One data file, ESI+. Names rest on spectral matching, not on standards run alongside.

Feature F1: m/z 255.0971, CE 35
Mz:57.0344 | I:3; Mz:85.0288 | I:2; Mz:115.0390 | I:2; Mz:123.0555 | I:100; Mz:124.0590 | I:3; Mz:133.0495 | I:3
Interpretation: C11H15N2O5, seen as [M]+. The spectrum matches Nicotinamide riboside, NC(=O)c1ccc[n+](C2OC(CO)C(O)C2O)c1 (MSI level 2). Retention time: 893 s.
Annotated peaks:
57.0344 = C3H5O+
85.0288 = C4H5O2+
115.0390 = C5H7O3+
123.0555 = C6H7N2O+
133.0495 = C5H9O4+ (*C1OC(CO)C(O)C1O)

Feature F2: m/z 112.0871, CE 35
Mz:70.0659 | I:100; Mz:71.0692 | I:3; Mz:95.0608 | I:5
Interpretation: Ion formula C5H10N3+; adduct and structure open. May be an in-source fragment. (p = 1.00). Retention time: 928 s.
Annotated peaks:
70.0659 = C4H8N+ loss of CH2N2
95.0608 = C5H7N2+ loss of NH3

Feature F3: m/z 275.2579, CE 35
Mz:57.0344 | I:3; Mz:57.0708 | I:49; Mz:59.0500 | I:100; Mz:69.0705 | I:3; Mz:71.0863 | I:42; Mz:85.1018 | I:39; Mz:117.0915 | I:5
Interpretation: Likely formula C16H34O3 ([M+H]+, ion C16H35O3+). (p = 0.99). Retention time: 952 s.
Annotated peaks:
57.0708 = C4H9+
59.0500 = C3H7O+
71.0863 = C5H11+
85.1018 = C6H13+
117.0915 = C6H13O2+
Chance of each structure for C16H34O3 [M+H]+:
1-(1-decoxypropan-2-yloxy)propan-2-ol, CCCCCCCCCCOCC(C)OCC(C)O: 0.11
CC(C)CCCC(C)CCOCC(C)OCC(C)O (in silico): 0.08
not listed: 0.81

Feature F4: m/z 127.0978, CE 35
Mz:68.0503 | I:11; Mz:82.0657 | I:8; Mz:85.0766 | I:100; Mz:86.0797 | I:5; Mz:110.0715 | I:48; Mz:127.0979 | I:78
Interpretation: Likely formula C5H10N4 ([M+H]+, ion C5H11N4+). Likely class: Organonitrogen compounds. (p = 0.87). Retention time: 942 s.
Annotated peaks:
68.0503 = C4H6N+ loss of CH5N3
85.0766 = C4H9N2+ loss of CH2N2
110.0715 = C5H8N3+ loss of NH3
127.0979 = C5H11N4+ (precursor)
Chance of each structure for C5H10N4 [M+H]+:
2-(3-cyanopropyl)guanidine, N#CCCCN=C(N)N: 0.49
5,6-dihydro-1H-pyridazine-2-carboximidamide, N=C(N)N1C=CCCN1: 0.04
not listed: 0.47

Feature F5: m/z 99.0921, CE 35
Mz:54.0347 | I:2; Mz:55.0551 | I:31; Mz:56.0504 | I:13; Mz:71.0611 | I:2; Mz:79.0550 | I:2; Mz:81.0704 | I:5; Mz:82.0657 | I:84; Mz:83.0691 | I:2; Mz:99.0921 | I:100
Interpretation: Ion formula C5H11N2+; adduct and structure open. (p = 1.00). Retention time: 909 s.
Annotated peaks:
55.0551 = C4H7+ loss of CH4N2
56.0504 = C3H6N+ loss of C2H5N
82.0657 = C5H8N+ loss of NH3
99.0921 = C5H11N2+ (precursor)
Chance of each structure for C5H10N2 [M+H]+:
5-aminopentanenitrile, N#CCCCCN: 0.44
not listed: 0.56

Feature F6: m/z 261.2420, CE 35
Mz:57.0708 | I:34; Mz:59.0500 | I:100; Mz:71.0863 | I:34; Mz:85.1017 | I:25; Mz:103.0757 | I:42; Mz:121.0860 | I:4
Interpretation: Likely formula C15H32O3 ([M+H]+, ion C15H33O3+). Likely class: Organooxygen compounds. (p = 0.97). Retention time: 955 s.
Annotated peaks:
57.0708 = C4H9+
59.0500 = C3H7O+
71.0863 = C5H11+
85.1017 = C6H13+
103.0757 = C5H11O2+
Chance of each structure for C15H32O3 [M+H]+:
1-[2-(2-methoxyethoxy)ethoxy]decane, CCCCCCCCCCOCCOCCOC: 0.41
not listed: 0.59

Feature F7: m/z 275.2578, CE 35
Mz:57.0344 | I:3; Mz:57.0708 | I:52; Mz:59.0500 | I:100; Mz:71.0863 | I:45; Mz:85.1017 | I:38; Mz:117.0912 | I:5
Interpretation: Likely formula C16H34O3 ([M+H]+, ion C16H35O3+). (p = 0.99). Retention time: 915 s.
Annotated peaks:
57.0708 = C4H9+
59.0500 = C3H7O+
71.0863 = C5H11+
85.1017 = C6H13+
117.0912 = C6H13O2+
Chance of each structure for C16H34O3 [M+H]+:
1-(1-decoxypropan-2-yloxy)propan-2-ol, CCCCCCCCCCOCC(C)OCC(C)O: 0.11
CC(C)CCCC(C)CCOCC(C)OCC(C)O (in silico): 0.08
not listed: 0.81

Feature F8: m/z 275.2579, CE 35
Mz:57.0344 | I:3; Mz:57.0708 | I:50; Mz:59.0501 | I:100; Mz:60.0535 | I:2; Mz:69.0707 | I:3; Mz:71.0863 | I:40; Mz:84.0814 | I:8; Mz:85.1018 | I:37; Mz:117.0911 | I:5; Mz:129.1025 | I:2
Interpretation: Likely formula C16H34O3 ([M+H]+, ion C16H35O3+). (p = 0.98). Retention time: 905 s.
Annotated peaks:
57.0708 = C4H9+
59.0501 = C3H7O+
71.0863 = C5H11+
85.1018 = C6H13+
117.0911 = C6H13O2+
Chance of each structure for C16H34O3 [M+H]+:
1-(1-decoxypropan-2-yloxy)propan-2-ol, CCCCCCCCCCOCC(C)OCC(C)O: 0.11
CC(C)CCCC(C)CCOCC(C)OCC(C)O (in silico): 0.08
not listed: 0.81

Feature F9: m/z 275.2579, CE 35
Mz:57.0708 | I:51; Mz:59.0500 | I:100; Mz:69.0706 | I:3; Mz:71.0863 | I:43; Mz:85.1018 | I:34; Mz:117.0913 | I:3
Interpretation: Likely formula C16H34O3 ([M+H]+, ion C16H35O3+). (p = 0.99). Retention time: 924 s.
Annotated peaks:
57.0708 = C4H9+
59.0500 = C3H7O+
71.0863 = C5H11+
85.1018 = C6H13+
Chance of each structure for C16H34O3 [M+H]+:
1-(1-decoxypropan-2-yloxy)propan-2-ol, CCCCCCCCCCOCC(C)OCC(C)O: 0.11
CC(C)CCCC(C)CCOCC(C)OCC(C)O (in silico): 0.08
not listed: 0.81

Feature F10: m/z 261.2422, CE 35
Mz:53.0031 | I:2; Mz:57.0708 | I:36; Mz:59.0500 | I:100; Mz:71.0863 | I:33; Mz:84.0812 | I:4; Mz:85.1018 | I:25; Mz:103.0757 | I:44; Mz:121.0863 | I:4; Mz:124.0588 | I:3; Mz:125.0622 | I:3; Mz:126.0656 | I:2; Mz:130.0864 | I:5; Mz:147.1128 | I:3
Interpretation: Likely formula C15H32O3 ([M+H]+, ion C15H33O3+). Likely class: Organooxygen compounds. (p = 0.96). Retention time: 907 s.
Annotated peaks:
57.0708 = C4H9+
59.0500 = C3H7O+
71.0863 = C5H11+
85.1018 = C6H13+
103.0757 = C5H11O2+
121.0863 = C5H13O3+
Chance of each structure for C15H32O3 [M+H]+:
1-[2-(2-methoxyethoxy)ethoxy]decane, CCCCCCCCCCOCCOCCOC: 0.41
not listed: 0.59

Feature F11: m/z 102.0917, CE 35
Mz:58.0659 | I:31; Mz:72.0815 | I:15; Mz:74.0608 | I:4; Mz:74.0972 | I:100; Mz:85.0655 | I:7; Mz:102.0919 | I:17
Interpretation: Ion formula C5H12NO+; adduct and structure open. (p = 0.94). Retention time: 885 s.
Annotated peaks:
58.0659 = C3H8N+ loss of C2H4O
72.0815 = C4H10N+ loss of CH2O
74.0608 = C3H8NO+ loss of C2H4
74.0972 = C4H12N+ loss of CO
85.0655 = C5H9O+ loss of NH3
102.0919 = C5H12NO+ (precursor)

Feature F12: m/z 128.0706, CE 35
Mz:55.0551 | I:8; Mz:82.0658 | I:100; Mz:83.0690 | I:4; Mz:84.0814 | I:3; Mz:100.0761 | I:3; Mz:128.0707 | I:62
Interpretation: Ion formula C6H10NO2+; adduct and structure open. (p = 1.00). Retention time: 913 s.
Annotated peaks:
55.0551 = C4H7+ loss of C2H3NO2
82.0658 = C5H8N+ loss of CH2O2
128.0707 = C6H10NO2+ (precursor)
Chance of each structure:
O=C(O)C1=NCCCC1 as [M+H]+: 0.31
Isoguvacine, O=C(O)C1=CCNCC1 as [M+H]+: 0.07
O=C(O)C1CCC(O)CN1 as [M+H-H2O]+: 0.04
4-Methylene-proline, C=C1CNC(C(=O)O)C1 as [M+H]+: 0.04
not listed: 0.54

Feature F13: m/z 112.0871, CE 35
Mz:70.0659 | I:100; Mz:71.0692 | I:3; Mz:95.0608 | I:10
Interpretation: Ion formula C5H10N3+; adduct and structure open. (p = 1.00). Retention time: 956 s.
Annotated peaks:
70.0659 = C4H8N+ loss of CH2N2
95.0608 = C5H7N2+ loss of NH3
Chance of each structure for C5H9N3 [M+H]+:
2,5-dihydropyrrole-1-carboximidamide, N=C(N)N1CC=CC1: 0.37
pyrrolidin-2-ylcyanamide, N#CNC1CCCN1: 0.24
not listed: 0.39

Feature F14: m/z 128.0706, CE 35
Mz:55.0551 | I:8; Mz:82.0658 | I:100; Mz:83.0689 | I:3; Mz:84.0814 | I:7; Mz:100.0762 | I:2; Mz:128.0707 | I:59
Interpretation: Ion formula C6H10NO2+; adduct and structure open. (p = 1.00). Retention time: 904 s.
Annotated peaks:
55.0551 = C4H7+ loss of C2H3NO2
82.0658 = C5H8N+ loss of CH2O2
84.0814 = C5H10N+ loss of CO2
128.0707 = C6H10NO2+ (precursor)
Chance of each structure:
O=C(O)C1=NCCCC1 as [M+H]+: 0.31
Isoguvacine, O=C(O)C1=CCNCC1 as [M+H]+: 0.07
O=C(O)C1CCC(O)CN1 as [M+H-H2O]+: 0.04
4-Methylene-proline, C=C1CNC(C(=O)O)C1 as [M+H]+: 0.04
not listed: 0.54

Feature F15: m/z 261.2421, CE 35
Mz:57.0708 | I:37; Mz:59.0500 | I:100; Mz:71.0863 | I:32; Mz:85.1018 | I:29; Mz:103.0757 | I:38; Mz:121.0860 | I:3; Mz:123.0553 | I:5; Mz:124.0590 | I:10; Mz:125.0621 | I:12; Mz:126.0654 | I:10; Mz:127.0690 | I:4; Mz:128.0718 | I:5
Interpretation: Likely formula C15H32O3 ([M+H]+, ion C15H33O3+). (p = 0.95). Retention time: 898 s.
Annotated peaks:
57.0708 = C4H9+
59.0500 = C3H7O+
71.0863 = C5H11+
85.1018 = C6H13+
103.0757 = C5H11O2+
Chance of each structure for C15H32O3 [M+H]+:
1-[2-(2-methoxyethoxy)ethoxy]decane, CCCCCCCCCCOCCOCCOC: 0.40
not listed: 0.60

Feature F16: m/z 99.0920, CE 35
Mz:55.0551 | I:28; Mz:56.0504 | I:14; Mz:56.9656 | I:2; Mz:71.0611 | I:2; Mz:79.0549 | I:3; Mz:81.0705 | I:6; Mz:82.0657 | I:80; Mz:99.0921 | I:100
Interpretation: Ion formula C5H11N2+; adduct and structure open. Likely class: Organonitrogen compounds. (p = 1.00). Retention time: 890 s.
Annotated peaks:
55.0551 = C4H7+ loss of CH4N2
56.0504 = C3H6N+ loss of C2H5N
82.0657 = C5H8N+ loss of NH3
99.0921 = C5H11N2+ (precursor)
Chance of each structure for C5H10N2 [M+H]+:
5-aminopentanenitrile, N#CCCCCN: 0.44
not listed: 0.56

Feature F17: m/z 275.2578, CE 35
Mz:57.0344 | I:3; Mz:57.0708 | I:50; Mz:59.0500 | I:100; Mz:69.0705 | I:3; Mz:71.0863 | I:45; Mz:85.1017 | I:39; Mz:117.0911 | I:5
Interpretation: Likely formula C16H34O3 ([M+H]+, ion C16H35O3+). (p = 0.99). Retention time: 943 s.
Annotated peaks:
57.0708 = C4H9+
59.0500 = C3H7O+
71.0863 = C5H11+
85.1017 = C6H13+
117.0911 = C6H13O2+
Chance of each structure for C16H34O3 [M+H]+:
1-(1-decoxypropan-2-yloxy)propan-2-ol, CCCCCCCCCCOCC(C)OCC(C)O: 0.11
CC(C)CCCC(C)CCOCC(C)OCC(C)O (in silico): 0.08
not listed: 0.81

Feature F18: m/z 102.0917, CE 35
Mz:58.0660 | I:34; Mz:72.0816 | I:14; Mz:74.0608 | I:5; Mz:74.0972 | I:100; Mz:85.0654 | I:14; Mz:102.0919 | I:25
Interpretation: Ion formula C5H12NO+; adduct and structure open. (p = 0.94). Retention time: 923 s.
Annotated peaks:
58.0660 = C3H8N+ loss of C2H4O
72.0816 = C4H10N+ loss of CH2O
74.0608 = C3H8NO+ loss of C2H4
74.0972 = C4H12N+ loss of CO
85.0654 = C5H9O+ loss of NH3
102.0919 = C5H12NO+ (precursor)

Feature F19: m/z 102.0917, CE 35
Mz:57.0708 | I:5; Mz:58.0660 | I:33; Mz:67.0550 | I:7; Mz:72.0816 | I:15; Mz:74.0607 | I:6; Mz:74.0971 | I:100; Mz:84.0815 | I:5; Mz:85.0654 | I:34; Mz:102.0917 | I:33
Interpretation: Ion formula C5H12NO+; adduct and structure open. (p = 0.94). Retention time: 914 s.
Annotated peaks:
57.0708 = C4H9+ loss of CH3NO
58.0660 = C3H8N+ loss of C2H4O
67.0550 = C5H7+ loss of H2O + NH3
72.0816 = C4H10N+ loss of CH2O
74.0607 = C3H8NO+ loss of C2H4
74.0971 = C4H12N+ loss of CO
84.0815 = C5H10N+ loss of H2O
85.0654 = C5H9O+ loss of NH3
102.0917 = C5H12NO+ (precursor)

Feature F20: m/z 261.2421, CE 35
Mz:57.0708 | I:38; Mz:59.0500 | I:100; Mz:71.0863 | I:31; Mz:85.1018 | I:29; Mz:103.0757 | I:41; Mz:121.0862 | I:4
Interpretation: Likely formula C15H32O3 ([M+H]+, ion C15H33O3+). Likely class: Organooxygen compounds. (p = 0.97). Retention time: 946 s.
Annotated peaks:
57.0708 = C4H9+
59.0500 = C3H7O+
71.0863 = C5H11+
85.1018 = C6H13+
103.0757 = C5H11O2+
121.0862 = C5H13O3+
Chance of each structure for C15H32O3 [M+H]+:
1-[2-(2-methoxyethoxy)ethoxy]decane, CCCCCCCCCCOCCOCCOC: 0.41
not listed: 0.59

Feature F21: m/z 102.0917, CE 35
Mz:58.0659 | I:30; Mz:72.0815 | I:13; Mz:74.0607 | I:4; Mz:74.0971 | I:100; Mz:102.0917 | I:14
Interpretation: Ion formula C5H12NO+; adduct and structure open. (p = 0.94). Retention time: 955 s.
Annotated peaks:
58.0659 = C3H8N+ loss of C2H4O
72.0815 = C4H10N+ loss of CH2O
74.0607 = C3H8NO+ loss of C2H4
74.0971 = C4H12N+ loss of CO
102.0917 = C5H12NO+ (precursor)

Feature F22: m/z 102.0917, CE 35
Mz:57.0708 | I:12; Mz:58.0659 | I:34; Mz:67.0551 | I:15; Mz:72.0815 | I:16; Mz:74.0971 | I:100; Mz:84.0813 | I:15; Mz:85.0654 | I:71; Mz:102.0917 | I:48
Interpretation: Ion formula C5H12NO+; adduct and structure open. (p = 1.00). Retention time: 895 s.
Annotated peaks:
57.0708 = C4H9+ loss of CH3NO
58.0659 = C3H8N+ loss of C2H4O
67.0551 = C5H7+ loss of H2O + NH3
72.0815 = C4H10N+ loss of CH2O
74.0971 = C4H12N+ loss of CO
84.0813 = C5H10N+ loss of H2O
85.0654 = C5H9O+ loss of NH3
102.0917 = C5H12NO+ (precursor)

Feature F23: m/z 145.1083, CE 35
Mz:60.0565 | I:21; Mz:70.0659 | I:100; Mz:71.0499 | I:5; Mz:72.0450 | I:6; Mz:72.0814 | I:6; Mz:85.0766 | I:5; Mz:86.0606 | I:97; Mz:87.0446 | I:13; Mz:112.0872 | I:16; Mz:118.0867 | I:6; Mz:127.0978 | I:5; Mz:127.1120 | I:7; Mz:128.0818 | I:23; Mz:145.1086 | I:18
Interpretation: Likely formula C5H12N4O ([M+H]+, ion C5H13N4O+). (p = 0.90). Retention time: 931 s.
Annotated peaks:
70.0659 = C4H8N+ loss of CH5N3O
72.0450 = C3H6NO+ loss of C2H7N3
72.0814 = C4H10N+ loss of CH3N3O
85.0766 = C4H9N2+ loss of CH4N2O
86.0606 = C4H8NO+ loss of CH5N3
127.0978 = C5H11N4+ loss of H2O
128.0818 = C5H10N3O+ loss of NH3
145.1086 = C5H13N4O+ (precursor)
Chance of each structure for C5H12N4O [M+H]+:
N=C(N)NCCCC=NO (in silico): 0.19
not listed: 0.81

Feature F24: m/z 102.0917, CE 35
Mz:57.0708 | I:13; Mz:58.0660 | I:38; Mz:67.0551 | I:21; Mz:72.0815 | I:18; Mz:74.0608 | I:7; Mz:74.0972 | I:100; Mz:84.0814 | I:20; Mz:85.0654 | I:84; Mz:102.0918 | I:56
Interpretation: Ion formula C5H12NO+; adduct and structure open. (p = 1.00). Retention time: 904 s.
Annotated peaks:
57.0708 = C4H9+ loss of CH3NO
58.0660 = C3H8N+ loss of C2H4O
67.0551 = C5H7+ loss of H2O + NH3
72.0815 = C4H10N+ loss of CH2O
74.0608 = C3H8NO+ loss of C2H4
74.0972 = C4H12N+ loss of CO
84.0814 = C5H10N+ loss of H2O
85.0654 = C5H9O+ loss of NH3
102.0918 = C5H12NO+ (precursor)

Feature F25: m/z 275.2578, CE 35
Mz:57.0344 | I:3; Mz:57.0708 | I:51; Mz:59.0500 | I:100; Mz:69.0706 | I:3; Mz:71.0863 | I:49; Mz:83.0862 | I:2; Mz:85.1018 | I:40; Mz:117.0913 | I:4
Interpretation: Likely formula C16H34O3 ([M+H]+, ion C16H35O3+). (p = 0.99). Retention time: 934 s.
Annotated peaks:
57.0708 = C4H9+
59.0500 = C3H7O+
71.0863 = C5H11+
85.1018 = C6H13+
117.0913 = C6H13O2+
Chance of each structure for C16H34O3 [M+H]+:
1-(1-decoxypropan-2-yloxy)propan-2-ol, CCCCCCCCCCOCC(C)OCC(C)O: 0.11
CC(C)CCCC(C)CCOCC(C)OCC(C)O (in silico): 0.08
not listed: 0.81

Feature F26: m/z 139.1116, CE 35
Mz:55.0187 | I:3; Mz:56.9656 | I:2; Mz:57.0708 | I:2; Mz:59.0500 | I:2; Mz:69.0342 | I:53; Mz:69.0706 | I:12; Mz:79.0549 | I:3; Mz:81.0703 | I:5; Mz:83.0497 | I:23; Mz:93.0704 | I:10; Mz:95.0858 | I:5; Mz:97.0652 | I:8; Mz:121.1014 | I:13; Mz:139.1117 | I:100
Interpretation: [M+H]+ of Isophorone (C9H14O); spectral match. CC1(C)CC(=O)C=C(C)C1 Regioisomers cannot be ruled out by MS2. (Organooxygen compounds). Retention time: 920 s.
Annotated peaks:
69.0342 = C4H5O+ loss of C5H10
79.0549 = C6H7+ loss of C3H8O
81.0703 = C6H9+ loss of C3H6O
83.0497 = C5H7O+ loss of C4H8
93.0704 = C7H9+ loss of C2H6O
95.0858 = C7H11+ loss of C2H4O
97.0652 = C6H9O+ loss of C3H6
121.1014 = C9H13+ loss of H2O
139.1117 = C9H15O+ (precursor)

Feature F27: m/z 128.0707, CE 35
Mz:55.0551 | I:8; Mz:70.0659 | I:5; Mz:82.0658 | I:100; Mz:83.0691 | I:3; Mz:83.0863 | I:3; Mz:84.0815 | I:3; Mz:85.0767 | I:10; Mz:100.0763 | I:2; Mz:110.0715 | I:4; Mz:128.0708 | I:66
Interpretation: Ion formula C6H10NO2+; adduct and structure open. (p = 1.00). Retention time: 922 s.
Annotated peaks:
55.0551 = C4H7+ loss of C2H3NO2
70.0659 = C4H8N+ loss of C2H2O2
82.0658 = C5H8N+ loss of CH2O2
128.0708 = C6H10NO2+ (precursor)

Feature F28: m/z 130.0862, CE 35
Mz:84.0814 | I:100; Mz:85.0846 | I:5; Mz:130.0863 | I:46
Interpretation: Likely formula C6H11NO2 ([M+H]+, ion C6H12NO2+). Likely class: Carboxylic acids and derivatives. (p = 0.98). Retention time: 902 s.
Annotated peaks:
84.0814 = C5H10N+ loss of CH2O2
130.0863 = C6H12NO2+ (precursor)
Chance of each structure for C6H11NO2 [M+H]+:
Pipecolic acid, O=C(O)C1CCCCN1: 0.18
cycloleucine, NC1(C(=O)O)CCCC1: 0.08
not listed: 0.74

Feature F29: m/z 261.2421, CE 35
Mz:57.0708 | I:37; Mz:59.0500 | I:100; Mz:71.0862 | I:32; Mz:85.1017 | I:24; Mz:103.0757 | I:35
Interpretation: Likely formula C15H32O3 ([M+H]+, ion C15H33O3+). (p = 0.97). Retention time: 936 s.
Annotated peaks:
57.0708 = C4H9+
59.0500 = C3H7O+
71.0862 = C5H11+
85.1017 = C6H13+
103.0757 = C5H11O2+
Chance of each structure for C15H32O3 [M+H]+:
1-[2-(2-methoxyethoxy)ethoxy]decane, CCCCCCCCCCOCCOCCOC: 0.41
not listed: 0.59

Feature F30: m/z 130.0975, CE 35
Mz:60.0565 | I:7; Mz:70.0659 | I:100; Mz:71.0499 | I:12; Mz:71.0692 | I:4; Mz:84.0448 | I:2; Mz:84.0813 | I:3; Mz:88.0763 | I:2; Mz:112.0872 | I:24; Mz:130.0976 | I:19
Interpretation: Ion formula C5H12N3O+; adduct and structure open. May be an in-source fragment. (p = 1.00). Retention time: 951 s.
Annotated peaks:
70.0659 = C4H8N+ loss of CH4N2O
71.0499 = C4H7O+ loss of CH5N3
112.0872 = C5H10N3+ loss of H2O
130.0976 = C5H12N3O+ (precursor)

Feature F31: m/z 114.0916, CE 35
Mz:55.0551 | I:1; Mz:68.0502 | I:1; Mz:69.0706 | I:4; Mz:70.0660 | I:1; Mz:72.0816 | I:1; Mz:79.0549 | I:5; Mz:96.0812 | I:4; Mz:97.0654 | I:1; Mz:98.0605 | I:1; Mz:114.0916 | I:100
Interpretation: Ion formula C6H12NO+; adduct and structure open. May be an in-source fragment. (p = 1.00). Retention time: 889 s.
Annotated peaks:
55.0551 = C4H7+ loss of C2H5NO
68.0502 = C4H6N+ loss of C2H6O
69.0706 = C5H9+ loss of CH3NO
70.0660 = C4H8N+ loss of C2H4O
72.0816 = C4H10N+ loss of C2H2O
79.0549 = C6H7+ loss of H2O + NH3
96.0812 = C6H10N+ loss of H2O
97.0654 = C6H9O+ loss of NH3
98.0605 = C5H8NO+ loss of CH4
114.0916 = C6H12NO+ (precursor)

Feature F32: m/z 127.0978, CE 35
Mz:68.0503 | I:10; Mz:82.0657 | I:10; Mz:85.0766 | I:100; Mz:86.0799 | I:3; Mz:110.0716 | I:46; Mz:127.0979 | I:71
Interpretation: Likely formula C5H10N4 ([M+H]+, ion C5H11N4+). Likely class: Organonitrogen compounds. (p = 0.87). Retention time: 952 s.
Annotated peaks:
68.0503 = C4H6N+ loss of CH5N3
85.0766 = C4H9N2+ loss of CH2N2
110.0716 = C5H8N3+ loss of NH3
127.0979 = C5H11N4+ (precursor)
Chance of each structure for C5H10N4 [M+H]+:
2-(3-cyanopropyl)guanidine, N#CCCCN=C(N)N: 0.49
5,6-dihydro-1H-pyridazine-2-carboximidamide, N=C(N)N1C=CCCN1: 0.04
not listed: 0.47

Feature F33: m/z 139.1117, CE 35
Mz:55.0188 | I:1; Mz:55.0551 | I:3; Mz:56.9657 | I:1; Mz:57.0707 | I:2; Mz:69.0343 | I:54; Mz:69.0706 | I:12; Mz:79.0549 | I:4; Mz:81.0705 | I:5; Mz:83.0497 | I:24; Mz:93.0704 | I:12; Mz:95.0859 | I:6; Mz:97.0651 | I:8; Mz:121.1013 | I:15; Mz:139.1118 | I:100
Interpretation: Neutral formula C9H14O ([M+H]+); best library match Isophorone, SMILES CC1=CC(=O)CC(C)(C)C1. Belongs to Organic oxygen compounds > Organooxygen compounds. Retention time: 910 s.
Annotated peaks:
55.0551 = C4H7+ loss of C5H8O
69.0343 = C4H5O+ loss of C5H10
79.0549 = C6H7+ loss of C3H8O
81.0705 = C6H9+ loss of C3H6O
83.0497 = C5H7O+ loss of C4H8
93.0704 = C7H9+ loss of C2H6O
95.0859 = C7H11+ loss of C2H4O
97.0651 = C6H9O+ loss of C3H6
121.1013 = C9H13+ loss of H2O
139.1118 = C9H15O+ (precursor)

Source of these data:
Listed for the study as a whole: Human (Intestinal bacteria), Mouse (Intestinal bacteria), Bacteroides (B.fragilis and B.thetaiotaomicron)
Instrument: Thermo Q-Exactive HF
This injection: time: 24 h; material: microbial cells; method: HILIC-HRMS; treatment: 13C-labelled inulin tracer; sample source: Human feces
Dataset: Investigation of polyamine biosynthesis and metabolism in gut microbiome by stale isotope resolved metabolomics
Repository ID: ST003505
